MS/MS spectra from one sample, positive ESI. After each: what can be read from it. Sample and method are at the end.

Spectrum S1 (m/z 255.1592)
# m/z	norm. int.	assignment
95.086	315	C7H11+
97.065	483	C6H9O+
99.044	240	C5H7O2+
111.044	214	C6H7O2+
119.086	211	C9H11+
121.102	249	C9H13+
123.081	739	C8H11O+
137.097	684	C9H13O+
179.107	999	C11H15O2+
255.157	246	C14H23O4+ (precursor)
Identity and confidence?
Ion formula C14H23O4+; adduct and structure open. Estimated probability 1.00. tR 3.0 min.

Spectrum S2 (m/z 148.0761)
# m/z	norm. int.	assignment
72.081	13
84.045	11	C4H6NO+
91.890	11
93.070	11	C7H9+
120.081	42	C8H10N+
126.128	19
133.053	186	C8H7NO+•
134.056	14
146.061	19
148.076	999	C9H10NO+ (precursor)
What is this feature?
Ion C9H10NO+, likely [M+H]+ of C9H9NO; structure open. Class: Indoles and derivatives. Estimated probability 0.92. tR 2.9 min.

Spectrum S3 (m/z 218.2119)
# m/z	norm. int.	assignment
55.055	74	C4H7+
71.049	77	C4H7O+
81.070	94	C6H9+
83.086	87	C6H11+
85.065	72	C5H9O+
88.076	102
95.086	130	C7H11+
109.101	64	C8H13+
201.113	79
218.212	999	C12H28NO2+ (precursor)
Best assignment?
Ion formula C12H28NO2+; adduct and structure open. Estimated probability 0.99. tR 2.9 min.

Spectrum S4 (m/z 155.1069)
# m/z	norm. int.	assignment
57.034	244	C3H5O+
57.070	282	C4H9+
67.055	231	C5H7+
81.070	410	C6H9+
95.086	999	C7H11+
97.065	413	C6H9O+
99.044	261	C5H7O2+
109.101	759	C8H13+
113.964	389
137.097	241	C9H13O+
What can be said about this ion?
Ion C9H15O2+, likely [M+H]+ of C9H14O2; structure open. Estimated probability 0.79. tR 3.0 min.
Ranked candidates for C9H14O2 [M+H]+: 5-pent-1-enyloxolan-2-one, CCCC=CC1CCC(=O)O1: 20%; other: 80%

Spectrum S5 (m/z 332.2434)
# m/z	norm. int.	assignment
60.081	156	C3H10N+
85.029	999	C4H5O2+
97.065	143	C6H9O+
111.081	75	C7H11O+
113.060	132	C6H9O2+
123.081	69	C8H11O+
135.117	78	C10H15+
153.128	70	C10H17O+
255.159	138	C14H23O4+
332.243	513	C17H34NO5+ (precursor)
Identity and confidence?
Fragments are those of a acylcarnitine. Mass fits CAR 10:0;O, C17H33NO5, as [M+H]+. tR 2.9 min.

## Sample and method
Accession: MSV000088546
